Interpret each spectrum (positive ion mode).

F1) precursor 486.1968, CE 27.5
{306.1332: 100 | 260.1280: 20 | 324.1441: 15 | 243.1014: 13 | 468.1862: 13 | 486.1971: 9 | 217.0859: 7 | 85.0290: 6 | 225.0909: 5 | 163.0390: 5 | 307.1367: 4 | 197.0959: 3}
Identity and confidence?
The ion is C22H32NO11+. Confidence 0.98.
Fragment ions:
- 85.0290 C4H5O2+
- 163.0390 C9H7O3+
- 217.0859 C13H13O3+
- 225.0909 C15H13O2+
- 243.1014 C15H15O3+
- 260.1280 C15H18NO3+
- 306.1332 C16H20NO5+
- 324.1441 C16H22NO6+
- 468.1862 C22H30NO10+ (loss of H2O)
- 486.1971 C22H32NO11+ (precursor)

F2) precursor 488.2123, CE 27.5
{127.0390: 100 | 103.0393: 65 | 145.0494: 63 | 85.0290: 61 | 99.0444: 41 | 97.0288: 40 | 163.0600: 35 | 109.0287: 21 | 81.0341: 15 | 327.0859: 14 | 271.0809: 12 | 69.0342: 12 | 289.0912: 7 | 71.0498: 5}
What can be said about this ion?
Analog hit: 2-(hydroxymethyl)-6-[[3,4,5-trihydroxy-6-(4-prop-2-enylphenoxy)oxan-2-yl]methoxy]oxane-3,4,5-triol | C=CCc1ccc(OC2OC(COC3OC(CO)C(O)C(O)C3O)C(O)C(O)C2O)cc1 | [M+NH4]+ | delta +12.0000 | +C. Likely C22H30O11, observed as [M+NH4]+. Treat the relationship as a lead only.
Fragment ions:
- 69.0342 C4H5O+
- 71.0498 C4H7O+
- 81.0341 C5H5O+
- 85.0290 C4H5O2+
- 97.0288 C5H5O2+
- 99.0444 C5H7O2+
- 103.0393 C4H7O3+
- 109.0287 C6H5O2+
- 127.0390 C6H7O3+
- 145.0494 C6H9O4+
- 163.0600 C6H11O5+
- 271.0809 C12H15O7+
- 289.0912 C12H17O8+

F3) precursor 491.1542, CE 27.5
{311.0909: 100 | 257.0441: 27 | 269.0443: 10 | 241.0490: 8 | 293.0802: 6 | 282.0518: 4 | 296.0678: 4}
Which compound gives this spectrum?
Likely formula C24H26O11 ([M+H]+, ion C24H27O11+). Likely class: Benzopyrans. Confidence 0.97.
Fragment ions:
- 241.0490 C14H9O4+
- 257.0441 C14H9O5+
- 269.0443 C15H9O5+
- 293.0802 C18H13O4+
- 311.0909 C18H15O5+

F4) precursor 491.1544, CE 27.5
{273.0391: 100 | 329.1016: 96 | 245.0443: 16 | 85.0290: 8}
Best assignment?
The ion is C24H27O11+. Likely class: Benzopyrans. Confidence 1.00.
Fragment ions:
- 85.0290 C4H5O2+
- 245.0443 C13H9O5+
- 273.0391 C14H9O6+
- 329.1016 C18H17O6+

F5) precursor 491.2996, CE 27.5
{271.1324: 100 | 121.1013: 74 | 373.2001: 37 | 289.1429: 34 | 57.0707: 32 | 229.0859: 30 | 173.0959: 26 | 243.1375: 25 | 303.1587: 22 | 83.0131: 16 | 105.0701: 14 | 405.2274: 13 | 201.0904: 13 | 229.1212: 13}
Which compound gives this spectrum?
The ion is C28H43O7+. Confidence 0.97.
Fragment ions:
- 57.0707 C4H9+
- 83.0131 C4H3O2+
- 105.0701 C8H9+
- 121.1013 C9H13+
- 173.0959 C12H13O+
- 201.0904 C13H13O2+
- 229.0859 C14H13O3+
- 243.1375 C16H19O2+
- 271.1324 C17H19O3+
- 289.1429 C17H21O4+
- 303.1587 C18H23O4+
- 373.2001 C22H29O5+
- 405.2274 C23H33O6+ (loss of C5H10O)

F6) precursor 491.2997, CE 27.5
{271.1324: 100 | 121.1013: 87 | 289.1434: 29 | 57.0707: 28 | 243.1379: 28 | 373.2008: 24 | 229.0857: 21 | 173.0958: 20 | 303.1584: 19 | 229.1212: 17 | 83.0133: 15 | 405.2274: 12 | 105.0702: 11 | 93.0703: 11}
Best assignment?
The ion is C28H43O7+. Confidence 0.97.
Fragment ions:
- 57.0707 C4H9+
- 83.0133 C4H3O2+
- 93.0703 C7H9+
- 105.0702 C8H9+
- 121.1013 C9H13+
- 173.0958 C12H13O+
- 229.0857 C14H13O3+
- 243.1379 C16H19O2+
- 271.1324 C17H19O3+
- 289.1434 C17H21O4+
- 303.1584 C18H23O4+
- 373.2008 C22H29O5+
- 405.2274 C23H33O6+ (loss of C5H10O)

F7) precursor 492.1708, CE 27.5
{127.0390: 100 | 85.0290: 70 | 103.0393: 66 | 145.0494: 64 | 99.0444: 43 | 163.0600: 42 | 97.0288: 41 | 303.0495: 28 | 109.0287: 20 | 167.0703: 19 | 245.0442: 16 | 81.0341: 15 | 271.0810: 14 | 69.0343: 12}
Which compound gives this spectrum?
Likely formula C20H26O13 ([M+NH4]+, ion C20H30NO13+). Confidence 0.97.
Fragment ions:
- 69.0343 C4H5O+
- 81.0341 C5H5O+
- 85.0290 C4H5O2+
- 97.0288 C5H5O2+
- 99.0444 C5H7O2+
- 103.0393 C4H7O3+
- 109.0287 C6H5O2+
- 127.0390 C6H7O3+
- 145.0494 C6H9O4+
- 163.0600 C6H11O5+
- 167.0703 C9H11O3+
- 245.0442 C13H9O5+
- 271.0810 C12H15O7+

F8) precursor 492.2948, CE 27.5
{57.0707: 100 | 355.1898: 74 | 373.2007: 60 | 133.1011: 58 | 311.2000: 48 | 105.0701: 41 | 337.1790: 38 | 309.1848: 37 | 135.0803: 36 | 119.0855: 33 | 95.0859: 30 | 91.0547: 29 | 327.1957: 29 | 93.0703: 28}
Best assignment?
Likely formula C27H38O7 ([M+NH4]+, ion C27H42NO7+). Confidence 0.97.
Fragment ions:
- 57.0707 C4H9+
- 91.0547 C7H7+
- 93.0703 C7H9+
- 95.0859 C7H11+
- 105.0701 C8H9+
- 119.0855 C9H11+
- 133.1011 C10H13+
- 135.0803 C9H11O+
- 311.2000 C21H27O2+
- 327.1957 C21H27O3+
- 373.2007 C22H29O5+

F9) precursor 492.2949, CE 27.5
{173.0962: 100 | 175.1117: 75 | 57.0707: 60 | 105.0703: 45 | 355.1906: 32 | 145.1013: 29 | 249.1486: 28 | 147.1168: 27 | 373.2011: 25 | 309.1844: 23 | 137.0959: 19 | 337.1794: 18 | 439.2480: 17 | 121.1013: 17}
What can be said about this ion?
Likely formula C27H38O7 ([M+NH4]+, ion C27H42NO7+). Confidence 0.97.
Fragment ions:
- 57.0707 C4H9+
- 105.0703 C8H9+
- 121.1013 C9H13+
- 137.0959 C9H13O+
- 145.1013 C11H13+
- 147.1168 C11H15+
- 173.0962 C12H13O+
- 175.1117 C12H15O+
- 249.1486 C15H21O3+
- 373.2011 C22H29O5+
- 439.2480 C27H35O5+ (loss of 2 H2O + NH3)

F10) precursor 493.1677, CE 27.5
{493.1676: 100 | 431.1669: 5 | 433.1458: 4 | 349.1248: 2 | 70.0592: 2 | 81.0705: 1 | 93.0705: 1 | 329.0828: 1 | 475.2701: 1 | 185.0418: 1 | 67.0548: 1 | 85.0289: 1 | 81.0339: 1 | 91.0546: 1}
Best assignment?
Likely formula C22H30O11 ([M+Na]+, ion C22H30NaO11+). Confidence 0.97.
Fragment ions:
- 67.0548 C5H7+
- 81.0339 C5H5O+
- 81.0705 C6H9+
- 85.0289 C4H5O2+
- 91.0546 C7H7+
- 93.0705 C7H9+
- 185.0418 C6H10NaO5+
- 349.1248 C16H22NaO7+
- 431.1669 C21H28NaO8+ (loss of CH2O3)
- 433.1458 C20H26NaO9+ (loss of C2H4O2)
- 493.1676 C22H30NaO11+ (precursor)
Structure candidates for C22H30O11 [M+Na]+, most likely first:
- C=CCc1ccc(OC2OC(COC(=O)CC(C)(O)CC(=O)O)C(O)C(O)C2O)c(OC)c1 (in silico), p=0.16
- something else, p=0.84

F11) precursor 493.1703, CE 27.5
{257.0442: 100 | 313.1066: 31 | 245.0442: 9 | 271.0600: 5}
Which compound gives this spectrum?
The ion is C24H29O11+. Likely class: Benzopyrans. Confidence 0.99.
Fragment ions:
- 245.0442 C13H9O5+
- 257.0442 C14H9O5+
- 271.0600 C15H11O5+
- 313.1066 C18H17O5+

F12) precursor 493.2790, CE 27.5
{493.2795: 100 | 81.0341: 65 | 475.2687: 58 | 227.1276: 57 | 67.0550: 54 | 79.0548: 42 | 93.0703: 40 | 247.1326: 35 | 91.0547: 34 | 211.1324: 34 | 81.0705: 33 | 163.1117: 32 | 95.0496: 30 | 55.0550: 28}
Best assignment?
Best ion formula, uncertain: C27H41O8+. Confidence 0.81.
Fragment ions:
- 55.0550 C4H7+
- 67.0550 C5H7+
- 79.0548 C6H7+
- 81.0341 C5H5O+
- 81.0705 C6H9+
- 91.0547 C7H7+
- 93.0703 C7H9+
- 95.0496 C6H7O+
- 163.1117 C11H15O+
- 211.1324 C12H19O3+
- 227.1276 C12H19O4+
- 247.1326 C15H19O3+
- 475.2687 C27H39O7+ (loss of H2O)
- 493.2795 C27H41O8+ (precursor)

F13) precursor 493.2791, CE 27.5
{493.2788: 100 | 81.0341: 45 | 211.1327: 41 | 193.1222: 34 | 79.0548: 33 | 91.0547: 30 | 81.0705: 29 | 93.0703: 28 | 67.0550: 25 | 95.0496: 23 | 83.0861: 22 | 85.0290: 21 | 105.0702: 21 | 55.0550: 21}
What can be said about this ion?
Best ion formula, uncertain: C27H41O8+. Confidence 0.81.
Fragment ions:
- 55.0550 C4H7+
- 67.0550 C5H7+
- 79.0548 C6H7+
- 81.0341 C5H5O+
- 81.0705 C6H9+
- 83.0861 C6H11+
- 85.0290 C4H5O2+
- 91.0547 C7H7+
- 93.0703 C7H9+
- 95.0496 C6H7O+
- 105.0702 C8H9+
- 193.1222 C12H17O2+
- 211.1327 C12H19O3+
- 493.2788 C27H41O8+ (precursor)

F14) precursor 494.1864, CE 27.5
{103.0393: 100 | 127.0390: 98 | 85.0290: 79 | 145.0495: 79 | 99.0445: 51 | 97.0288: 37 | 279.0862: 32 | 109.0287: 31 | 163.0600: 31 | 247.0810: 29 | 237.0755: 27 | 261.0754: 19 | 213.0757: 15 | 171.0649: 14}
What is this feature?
Likely formula C20H28O13 ([M+NH4]+, ion C20H32NO13+). Confidence 0.98.
Fragment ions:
- 85.0290 C4H5O2+
- 97.0288 C5H5O2+
- 99.0445 C5H7O2+
- 103.0393 C4H7O3+
- 109.0287 C6H5O2+
- 127.0390 C6H7O3+
- 145.0495 C6H9O4+
- 163.0600 C6H11O5+
- 171.0649 C8H11O4+
- 213.0757 C10H13O5+
- 237.0755 C12H13O5+
- 247.0810 C10H15O7+
- 261.0754 C14H13O5+

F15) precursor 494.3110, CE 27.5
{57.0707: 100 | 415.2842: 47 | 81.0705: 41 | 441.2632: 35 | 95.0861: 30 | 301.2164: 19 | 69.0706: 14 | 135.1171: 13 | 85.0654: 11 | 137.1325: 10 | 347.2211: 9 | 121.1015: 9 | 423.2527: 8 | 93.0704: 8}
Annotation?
Likely formula C27H40O7 ([M+NH4]+, ion C27H44NO7+). Confidence 0.97.
Fragment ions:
- 57.0707 C4H9+
- 69.0706 C5H9+
- 81.0705 C6H9+
- 85.0654 C5H9O+
- 93.0704 C7H9+
- 95.0861 C7H11+
- 121.1015 C9H13+
- 135.1171 C10H15+
- 137.1325 C10H17+
- 301.2164 C20H29O2+
- 347.2211 C21H31O4+
- 415.2842 C26H39O4+ (loss of CH5NO3)
- 423.2527 C27H35O4+ (loss of H9NO3)
- 441.2632 C27H37O5+ (loss of 2 H2O + NH3)
Structure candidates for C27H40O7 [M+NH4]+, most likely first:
- Chipericumin B, CCC(C)C(=O)C1=C2OC(C(C)(C)O)CC2(C)C(=O)C2(CC3C(CCC3(C)O)C(C)(O)C2)C1=O, p=0.28
- Rubratoxin acid E, CCCCCCCCC1CC2=C(CC(CCCCCC)CC(C(=O)O)=C1C(=O)O)C(=O)OC2=O, p=0.04
- CCC(C)C(=O)C1=C2OC(C(C)(O)CO)CC2(CC=C(C)CCC=C(C)C)C(=O)C(C)(O)C1=O (in silico), p=0.04
- something else, p=0.64

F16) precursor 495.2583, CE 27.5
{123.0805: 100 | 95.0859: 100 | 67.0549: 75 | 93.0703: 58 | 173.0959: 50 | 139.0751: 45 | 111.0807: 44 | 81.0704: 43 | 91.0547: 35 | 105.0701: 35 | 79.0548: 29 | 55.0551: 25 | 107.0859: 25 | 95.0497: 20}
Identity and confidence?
The ion is C26H39O9+. Confidence 0.90.
Fragment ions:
- 55.0551 C4H7+
- 67.0549 C5H7+
- 79.0548 C6H7+
- 81.0704 C6H9+
- 91.0547 C7H7+
- 93.0703 C7H9+
- 95.0497 C6H7O+
- 95.0859 C7H11+
- 105.0701 C8H9+
- 107.0859 C8H11+
- 111.0807 C7H11O+
- 123.0805 C8H11O+
- 139.0751 C8H11O2+
- 173.0959 C12H13O+

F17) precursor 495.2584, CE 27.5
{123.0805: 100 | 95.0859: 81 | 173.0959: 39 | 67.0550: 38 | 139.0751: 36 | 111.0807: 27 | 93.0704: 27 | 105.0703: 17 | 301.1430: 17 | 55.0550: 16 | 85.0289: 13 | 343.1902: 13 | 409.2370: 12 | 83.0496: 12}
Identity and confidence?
The ion is C26H39O9+. Confidence 0.90.
Fragment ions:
- 55.0550 C4H7+
- 67.0550 C5H7+
- 83.0496 C5H7O+
- 85.0289 C4H5O2+
- 93.0704 C7H9+
- 95.0859 C7H11+
- 105.0703 C8H9+
- 111.0807 C7H11O+
- 123.0805 C8H11O+
- 139.0751 C8H11O2+
- 173.0959 C12H13O+
- 301.1430 C18H21O4+
- 343.1902 C21H27O4+

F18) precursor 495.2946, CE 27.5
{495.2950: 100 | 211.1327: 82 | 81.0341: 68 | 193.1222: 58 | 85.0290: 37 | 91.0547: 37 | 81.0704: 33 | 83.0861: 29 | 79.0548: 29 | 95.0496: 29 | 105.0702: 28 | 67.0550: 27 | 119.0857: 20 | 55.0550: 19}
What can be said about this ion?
Best ion formula, uncertain: C27H43O8+. Confidence 0.83.
Fragment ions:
- 55.0550 C4H7+
- 67.0550 C5H7+
- 79.0548 C6H7+
- 81.0341 C5H5O+
- 81.0704 C6H9+
- 83.0861 C6H11+
- 85.0290 C4H5O2+
- 91.0547 C7H7+
- 95.0496 C6H7O+
- 105.0702 C8H9+
- 119.0857 C9H11+
- 193.1222 C12H17O2+
- 211.1327 C12H19O3+
- 495.2950 C27H43O8+ (precursor)

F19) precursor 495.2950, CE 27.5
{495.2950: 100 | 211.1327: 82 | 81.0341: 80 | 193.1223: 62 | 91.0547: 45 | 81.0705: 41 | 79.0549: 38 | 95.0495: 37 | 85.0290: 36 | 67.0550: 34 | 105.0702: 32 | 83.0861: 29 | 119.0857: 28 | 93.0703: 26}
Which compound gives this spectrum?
Best ion formula, uncertain: C27H43O8+. Confidence 0.83.
Fragment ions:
- 67.0550 C5H7+
- 79.0549 C6H7+
- 81.0341 C5H5O+
- 81.0705 C6H9+
- 83.0861 C6H11+
- 85.0290 C4H5O2+
- 91.0547 C7H7+
- 93.0703 C7H9+
- 95.0495 C6H7O+
- 105.0702 C8H9+
- 119.0857 C9H11+
- 193.1223 C12H17O2+
- 211.1327 C12H19O3+
- 495.2950 C27H43O8+ (precursor)

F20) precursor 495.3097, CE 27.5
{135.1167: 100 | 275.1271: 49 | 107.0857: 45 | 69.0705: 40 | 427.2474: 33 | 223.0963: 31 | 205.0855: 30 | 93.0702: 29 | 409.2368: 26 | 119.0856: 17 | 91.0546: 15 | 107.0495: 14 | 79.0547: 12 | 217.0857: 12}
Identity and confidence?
Best ion formula, uncertain: C31H43O5+. Confidence 0.78.
Fragment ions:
- 69.0705 C5H9+
- 79.0547 C6H7+
- 91.0546 C7H7+
- 93.0702 C7H9+
- 107.0495 C7H7O+
- 107.0857 C8H11+
- 119.0856 C9H11+
- 135.1167 C10H15+
- 205.0855 C12H13O3+
- 217.0857 C13H13O3+
- 223.0963 C12H15O4+
- 275.1271 C16H19O4+
- 409.2368 C26H33O4+ (loss of C5H10O)
- 427.2474 C26H35O5+ (loss of C5H8)

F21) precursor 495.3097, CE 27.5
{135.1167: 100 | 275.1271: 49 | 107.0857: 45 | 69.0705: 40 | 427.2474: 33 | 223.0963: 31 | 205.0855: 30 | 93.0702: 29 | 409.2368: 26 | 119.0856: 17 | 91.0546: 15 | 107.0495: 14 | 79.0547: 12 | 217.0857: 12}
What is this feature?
Best ion formula, uncertain: C31H43O5+. Confidence 0.78.
Fragment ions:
- 69.0705 C5H9+
- 79.0547 C6H7+
- 91.0546 C7H7+
- 93.0702 C7H9+
- 107.0495 C7H7O+
- 107.0857 C8H11+
- 119.0856 C9H11+
- 135.1167 C10H15+
- 205.0855 C12H13O3+
- 217.0857 C13H13O3+
- 223.0963 C12H15O4+
- 275.1271 C16H19O4+
- 409.2368 C26H33O4+ (loss of C5H10O)
- 427.2474 C26H35O5+ (loss of C5H8)

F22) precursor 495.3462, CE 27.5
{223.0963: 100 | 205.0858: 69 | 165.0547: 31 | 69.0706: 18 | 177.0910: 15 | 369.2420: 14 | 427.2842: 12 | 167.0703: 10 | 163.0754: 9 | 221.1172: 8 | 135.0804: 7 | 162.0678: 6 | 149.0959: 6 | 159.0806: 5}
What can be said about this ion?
The ion is C32H47O4+. Confidence 0.93.
Fragment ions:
- 69.0706 C5H9+
- 135.0804 C9H11O+
- 149.0959 C10H13O+
- 159.0806 C11H11O+
- 163.0754 C10H11O2+
- 165.0547 C9H9O3+
- 167.0703 C9H11O3+
- 177.0910 C11H13O2+
- 205.0858 C12H13O3+
- 221.1172 C13H17O3+
- 223.0963 C12H15O4+
- 369.2420 C24H33O3+
- 427.2842 C27H39O4+ (loss of C5H8)

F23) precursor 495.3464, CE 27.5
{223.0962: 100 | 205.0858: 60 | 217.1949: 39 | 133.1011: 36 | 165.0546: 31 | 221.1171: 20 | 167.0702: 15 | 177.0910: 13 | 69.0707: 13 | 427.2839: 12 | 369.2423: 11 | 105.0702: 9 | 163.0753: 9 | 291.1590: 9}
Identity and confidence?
The ion is C32H47O4+. Confidence 0.93.
Fragment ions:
- 69.0707 C5H9+
- 105.0702 C8H9+
- 133.1011 C10H13+
- 163.0753 C10H11O2+
- 165.0546 C9H9O3+
- 167.0702 C9H11O3+
- 177.0910 C11H13O2+
- 205.0858 C12H13O3+
- 217.1949 C16H25+
- 221.1171 C13H17O3+
- 223.0962 C12H15O4+
- 291.1590 C17H23O4+
- 369.2423 C24H33O3+
- 427.2839 C27H39O4+ (loss of C5H8)

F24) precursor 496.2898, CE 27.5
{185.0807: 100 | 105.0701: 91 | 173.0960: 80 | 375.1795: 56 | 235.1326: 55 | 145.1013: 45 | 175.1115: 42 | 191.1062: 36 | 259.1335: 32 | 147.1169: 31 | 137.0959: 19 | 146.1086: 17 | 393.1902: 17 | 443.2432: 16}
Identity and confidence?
Likely formula C26H38O8 ([M+NH4]+, ion C26H42NO8+). Confidence 0.97.
Fragment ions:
- 105.0701 C8H9+
- 137.0959 C9H13O+
- 145.1013 C11H13+
- 146.1086 C11H14+•
- 147.1169 C11H15+
- 173.0960 C12H13O+
- 175.1115 C12H15O+
- 185.0807 C9H13O4+
- 191.1062 C12H15O2+
- 235.1326 C14H19O3+
- 259.1335 C16H19O3+
- 393.1902 C21H29O7+
- 443.2432 C26H35O6+ (loss of 2 H2O + NH3)

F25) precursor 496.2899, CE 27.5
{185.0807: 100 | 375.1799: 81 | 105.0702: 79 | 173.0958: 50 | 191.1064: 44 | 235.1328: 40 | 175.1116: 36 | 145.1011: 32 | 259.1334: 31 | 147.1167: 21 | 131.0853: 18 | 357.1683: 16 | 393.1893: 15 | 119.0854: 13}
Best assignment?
Likely formula C26H38O8 ([M+NH4]+, ion C26H42NO8+). Confidence 0.97.
Fragment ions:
- 105.0702 C8H9+
- 119.0854 C9H11+
- 131.0853 C10H11+
- 145.1011 C11H13+
- 147.1167 C11H15+
- 173.0958 C12H13O+
- 175.1116 C12H15O+
- 185.0807 C9H13O4+
- 191.1064 C12H15O2+
- 235.1328 C14H19O3+
- 259.1334 C16H19O3+

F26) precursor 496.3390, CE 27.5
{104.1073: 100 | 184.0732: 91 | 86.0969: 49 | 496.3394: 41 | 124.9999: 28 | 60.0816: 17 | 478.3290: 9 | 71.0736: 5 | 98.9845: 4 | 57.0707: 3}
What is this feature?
Level 3: LPC 16:0 | C24H50NO7P | [M+H]+.
Fragment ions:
- 60.0816 C3H10N+
- 86.0969 C5H12N+
- 104.1073 C5H14NO+
- 124.9999 C2H6O4P+
- 184.0732 C5H15NO4P+
- 478.3290 C24H49NO6P+ (loss of H2O)
- 496.3394 C24H51NO7P+ (precursor)

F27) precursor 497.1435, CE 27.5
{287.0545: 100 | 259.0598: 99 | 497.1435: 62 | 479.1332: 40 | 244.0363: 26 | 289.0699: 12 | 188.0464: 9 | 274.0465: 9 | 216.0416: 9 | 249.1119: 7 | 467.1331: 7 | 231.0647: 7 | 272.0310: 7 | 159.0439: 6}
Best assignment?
The ion is C26H25O10+. Likely class: Benzodioxanes. Confidence 1.00.
Fragment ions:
- 159.0439 C10H7O2+
- 231.0647 C13H11O4+
- 244.0363 C13H8O5+•
- 249.1119 C14H17O4+
- 259.0598 C14H11O5+
- 287.0545 C15H11O6+
- 289.0699 C15H13O6+
- 467.1331 C25H23O9+ (loss of CH2O)
- 479.1332 C26H23O9+ (loss of H2O)
- 497.1435 C26H25O10+ (precursor)

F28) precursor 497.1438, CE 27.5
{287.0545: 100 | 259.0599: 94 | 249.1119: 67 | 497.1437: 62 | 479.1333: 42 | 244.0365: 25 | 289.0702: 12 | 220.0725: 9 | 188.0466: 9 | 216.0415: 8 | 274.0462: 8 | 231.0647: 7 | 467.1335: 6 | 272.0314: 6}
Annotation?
The ion is C26H25O10+. Likely class: Benzodioxanes. Confidence 1.00.
Fragment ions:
- 231.0647 C13H11O4+
- 244.0365 C13H8O5+•
- 249.1119 C14H17O4+
- 259.0599 C14H11O5+
- 287.0545 C15H11O6+
- 289.0702 C15H13O6+
- 467.1335 C25H23O9+ (loss of CH2O)
- 479.1333 C26H23O9+ (loss of H2O)
- 497.1437 C26H25O10+ (precursor)

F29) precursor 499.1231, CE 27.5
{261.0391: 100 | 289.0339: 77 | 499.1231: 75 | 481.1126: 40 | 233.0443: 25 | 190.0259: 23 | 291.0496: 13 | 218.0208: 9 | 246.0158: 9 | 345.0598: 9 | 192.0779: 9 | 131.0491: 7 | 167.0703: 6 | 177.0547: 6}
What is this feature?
The ion is C25H23O11+. Confidence 1.00.
Fragment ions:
- 131.0491 C9H7O+
- 167.0703 C9H11O3+
- 177.0547 C10H9O3+
- 190.0259 C10H6O4+•
- 233.0443 C12H9O5+
- 261.0391 C13H9O6+
- 289.0339 C14H9O7+
- 291.0496 C14H11O7+
- 345.0598 C17H13O8+
- 481.1126 C25H21O10+ (loss of H2O)
- 499.1231 C25H23O11+ (precursor)

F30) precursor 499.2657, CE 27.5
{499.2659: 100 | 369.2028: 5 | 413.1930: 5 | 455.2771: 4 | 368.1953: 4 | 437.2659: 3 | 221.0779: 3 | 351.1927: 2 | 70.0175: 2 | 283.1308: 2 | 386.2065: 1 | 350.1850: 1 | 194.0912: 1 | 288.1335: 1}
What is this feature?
Likely formula C27H40O7 ([M+Na]+, ion C27H40NaO7+). Confidence 0.98.
Fragment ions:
- 221.0779 C10H14NaO4+
- 283.1308 C16H20NaO3+
- 288.1335 C15H21NaO4+•
- 350.1850 C21H27NaO3+•
- 351.1927 C21H28NaO3+
- 368.1953 C21H29NaO4+•
- 369.2028 C21H30NaO4+
- 386.2065 C21H31NaO5+•
- 413.1930 C22H30NaO6+ (loss of C5H10O)
- 437.2659 C26H38NaO4+ (loss of CH2O3)
- 455.2771 C26H40NaO5+ (loss of CO2)
- 499.2659 C27H40NaO7+ (precursor)

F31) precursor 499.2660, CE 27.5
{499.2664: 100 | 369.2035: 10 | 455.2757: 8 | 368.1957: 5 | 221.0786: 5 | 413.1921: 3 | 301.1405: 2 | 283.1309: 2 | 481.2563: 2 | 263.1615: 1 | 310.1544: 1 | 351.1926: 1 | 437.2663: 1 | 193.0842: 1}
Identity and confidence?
Likely formula C27H40O7 ([M+Na]+, ion C27H40NaO7+). Confidence 0.99.
Fragment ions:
- 193.0842 C9H14NaO3+
- 221.0786 C10H14NaO4+
- 263.1615 C14H24NaO3+
- 283.1309 C16H20NaO3+
- 301.1405 C16H22NaO4+
- 310.1544 C18H23NaO3+•
- 351.1926 C21H28NaO3+
- 368.1957 C21H29NaO4+•
- 369.2035 C21H30NaO4+
- 437.2663 C26H38NaO4+ (loss of CH2O3)
- 455.2757 C26H40NaO5+ (loss of CO2)
- 481.2563 C27H38NaO6+ (loss of H2O)
- 499.2664 C27H40NaO7+ (precursor)

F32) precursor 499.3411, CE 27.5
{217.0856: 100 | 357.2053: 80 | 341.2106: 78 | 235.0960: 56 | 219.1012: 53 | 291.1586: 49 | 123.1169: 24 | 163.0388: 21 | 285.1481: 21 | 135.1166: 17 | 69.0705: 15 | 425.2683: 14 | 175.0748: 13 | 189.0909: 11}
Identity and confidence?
The ion is C31H47O5+. Confidence 1.00.
Fragment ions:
- 69.0705 C5H9+
- 123.1169 C9H15+
- 135.1166 C10H15+
- 163.0388 C9H7O3+
- 175.0748 C11H11O2+
- 189.0909 C12H13O2+
- 217.0856 C13H13O3+
- 219.1012 C13H15O3+
- 235.0960 C13H15O4+
- 285.1481 C18H21O3+
- 291.1586 C17H23O4+
- 341.2106 C22H29O3+
- 357.2053 C22H29O4+
- 425.2683 C27H37O4+ (loss of C4H10O)

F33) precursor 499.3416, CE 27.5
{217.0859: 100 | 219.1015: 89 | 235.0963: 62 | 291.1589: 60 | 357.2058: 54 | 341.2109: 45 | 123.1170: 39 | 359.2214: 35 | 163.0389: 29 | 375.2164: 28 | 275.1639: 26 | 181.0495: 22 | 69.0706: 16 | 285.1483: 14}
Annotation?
The ion is C31H47O5+. Confidence 1.00.
Fragment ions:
- 69.0706 C5H9+
- 123.1170 C9H15+
- 163.0389 C9H7O3+
- 181.0495 C9H9O4+
- 217.0859 C13H13O3+
- 219.1015 C13H15O3+
- 235.0963 C13H15O4+
- 275.1639 C17H23O3+
- 285.1483 C18H21O3+
- 291.1589 C17H23O4+
- 341.2109 C22H29O3+
- 357.2058 C22H29O4+
- 359.2214 C22H31O4+
- 375.2164 C22H31O5+

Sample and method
Organism listed for the study: Hypericum longistylum
Mass spectrometer: Q Exactive
Project: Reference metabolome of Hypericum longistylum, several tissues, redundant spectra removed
